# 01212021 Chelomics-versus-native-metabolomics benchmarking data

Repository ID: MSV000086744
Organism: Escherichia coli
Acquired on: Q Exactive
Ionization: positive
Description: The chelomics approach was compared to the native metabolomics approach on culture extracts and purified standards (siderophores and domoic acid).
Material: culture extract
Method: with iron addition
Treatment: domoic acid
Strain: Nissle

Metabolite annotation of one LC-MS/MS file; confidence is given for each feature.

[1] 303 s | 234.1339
	83.050 | 3
	89.060 | 2
	101.060 | 3
	111.044 | 19 <C6H7O2+>
	127.076 | 1
	129.055 | 5 <C6H9O3+>
	155.070 | 31 <C8H11O3+ (loss of C2H9NO2)>
	173.081 | 45 <C8H13O4+ (loss of C2H7NO)>
	199.097 | 7 <C10H15O4+ (loss of H2O + NH3)>
	217.107 | 100 <C10H17O5+ (loss of NH3)>
Call: Ion formula C10H20NO5+; adduct and structure open. Estimated probability 1.00.

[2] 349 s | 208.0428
	84.960 | 19
	89.006 | 3 <C3H5OS+>
	92.050 | 1
	102.971 | 1
	120.045 | 60 <C7H6NO+ (loss of C3H4OS)>
	125.986 | 5
	137.006 | 1
	143.997 | 5
	144.033 | 1
	150.038 | 2
	162.055 | 1
	166.943 | 1
	178.032 | 56 <C9H8NOS+ (loss of CH2O)>
	179.040 | 1
	184.910 | 1
	190.032 | 8 <C10H8NOS+ (loss of H2O)>
	208.043 | 100 <precursor>
Call: Ion formula C10H10NO2S+; adduct and structure open. Estimated probability 1.00.

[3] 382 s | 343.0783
	104.017 | 4 <C3H6NOS+>
	112.022 | 3
	120.045 | 4 <C7H6NO+>
	154.032 | 4
	155.994 | 9 <C6H6NS2+>
	173.071 | 4 <C10H9N2O+>
	174.003 | 3
	178.033 | 14 <C9H8NOS+>
	190.032 | 100 <C10H8NOS+>
	191.040 | 6
	205.043 | 4 <C10H9N2OS+>
	206.051 | 12 <C10H10N2OS+•>
	207.058 | 6 <C10H11N2OS+>
	208.042 | 8 <C10H10NO2S+>
	222.005 | 11 <C10H8NOS2+>
	230.051 | 3
	231.059 | 15 <C12H11N2OS+>
	245.074 | 10 <C13H13N2OS+ (loss of CH6O3S)>
	247.053 | 5 <C12H11N2O2S+ (loss of C2H8O2S)>
	261.069 | 5 <C13H13N2O2S+ (loss of CH6O2S)>
	275.031 | 25 <C13H11N2OS2+ (loss of CH8O3)>
	278.965 | 5
	279.079 | 5 <C13H15N2O3S+ (loss of CH4OS)>
	293.041 | 18 <C13H13N2O2S2+ (loss of CH6O2)>
	301.979 | 4
	311.052 | 60 <C13H15N2O3S2+ (loss of CH4O)>
	325.068 | 17 <C14H17N2O3S2+ (loss of H2O)>
	343.078 | 8 <precursor>
Call: Ion C14H19N2O4S2+, likely [M+H]+ of C14H18N2O4S2; structure open. Estimated probability 0.94.

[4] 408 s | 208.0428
	84.960 | 11
	89.006 | 2
	120.045 | 33 <C7H6NO+ (loss of C3H4OS)>
	125.987 | 3
	143.997 | 3
	163.022 | 1
	178.032 | 28 <C9H8NOS+ (loss of CH2O)>
	190.032 | 100 <C10H8NOS+ (loss of H2O)>
	208.043 | 71 <precursor>
Call: Ion formula C10H10NO2S+; adduct and structure open. Class: Azoles. Estimated probability 1.00.

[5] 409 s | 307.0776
	84.045 | 1
	90.038 | 2 <C3H8NS+>
	102.055 | 23 <C4H8NO2+>
	125.107 | 1
	140.053 | 2 <C7H10NS+>
	141.060 | 1
	154.068 | 1
	189.069 | 11 <C7H13N2O2S+>
	199.090 | 1
	206.031 | 46 <C7H12NO2S2+>
	220.046 | 3 <C8H14NO2S2+ (loss of C3H5NO2)>
	244.046 | 1
	261.047 | 1
	261.073 | 10 <C10H17N2O2S2+ (loss of CH2O2)>
	272.041 | 1
	289.068 | 18 <C11H17N2O3S2+ (loss of H2O)>
	289.100 | 1
	290.055 | 1
	307.078 | 100 <precursor>
Call: Ion C11H19N2O4S2+, likely [M+H]+ of C11H18N2O4S2; structure open. Class: Carboxylic acids and derivatives. Estimated probability 0.94.

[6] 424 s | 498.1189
	112.113 | 6 <C7H14N+>
	178.032 | 23 <C9H8NOS+>
	180.048 | 6 <C9H10NOS+>
	188.074 | 8 <C8H14NO2S+>
	190.032 | 100 <C10H8NOS+>
	191.040 | 8
	205.042 | 4 <C10H9N2OS+>
	207.059 | 4 <C10H11N2OS+>
	212.074 | 7 <C10H14NO2S+>
	214.073 | 4 <C10H16NS2+>
	222.004 | 9 <C10H8NOS2+>
	230.068 | 24 <C10H16NOS2+>
	246.062 | 8 <C10H16NO2S2+>
	261.070 | 7
	274.057 | 15 <C11H16NO3S2+>
	275.031 | 5 <C13H11N2OS2+>
	291.084 | 26
	292.063 | 5
	292.090 | 4
	293.041 | 30 <C13H13N2O2S2+>
	311.053 | 6 <C13H15N2O3S2+>
	315.116 | 4 <C17H19N2O2S+>
	363.083 | 6 <C17H19N2O3S2+>
	365.100 | 22 <C17H21N2O3S2+>
	452.109 | 4
	480.107 | 45 <C21H26N3O4S3+ (loss of H2O)>
	481.111 | 5
	498.121 | 21 <precursor>
Call: Ion C21H28N3O5S3+, likely [M+H]+ of C21H27N3O5S3; structure open. Class: Carboxylic acids and derivatives. Estimated probability 0.94.

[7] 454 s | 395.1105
	83.948 | 2
	100.022 | 6 <C4H6NS+>
	108.081 | 5 <C7H10N+>
	111.025 | 2
	120.045 | 7 <C7H6NO+>
	121.029 | 18 <C7H5O2+>
	138.056 | 3 <C7H8NO2+>
	140.052 | 3 <C7H10NS+>
	142.068 | 2
	162.054 | 3 <C9H8NO2+>
	169.123 | 3
	172.043 | 3 <C7H10NO2S+>
	178.032 | 8 <C9H8NOS+>
	186.061 | 2
	188.074 | 3 <C8H14NO2S+>
	190.032 | 5 <C10H8NOS+>
	208.043 | 65 <C10H10NO2S+>
	210.058 | 4 <C10H12NO2S+>
	214.072 | 12 <C10H16NS2+>
	222.968 | 2
	231.099 | 6 <C10H19N2S2+>
	258.062 | 24 <C11H16NO2S2+>
	305.130 | 3
	312.724 | 2
	312.758 | 6
	346.074 | 2
	351.121 | 6 <C17H23N2O2S2+ (loss of CO2)>
	395.110 | 100 <precursor>
Call: Ion C18H23N2O4S2+, likely [M+H]+ of C18H22N2O4S2; structure open. Class: Carboxylic acids and derivatives. Estimated probability 0.92.
Ranked candidates for C18H22N2O4S2 [M+H]+: CC1(C(=O)O)CSC(C(C)(C)C(O)C2CSC(c3ccccc3O)=N2)=N1 (in silico) 0.06; CC1(C(=O)O)CSC(C(C)(C)C(S)C2COC(c3ccccc3O)=N2)=N1 (in silico) 0.04; other 0.90
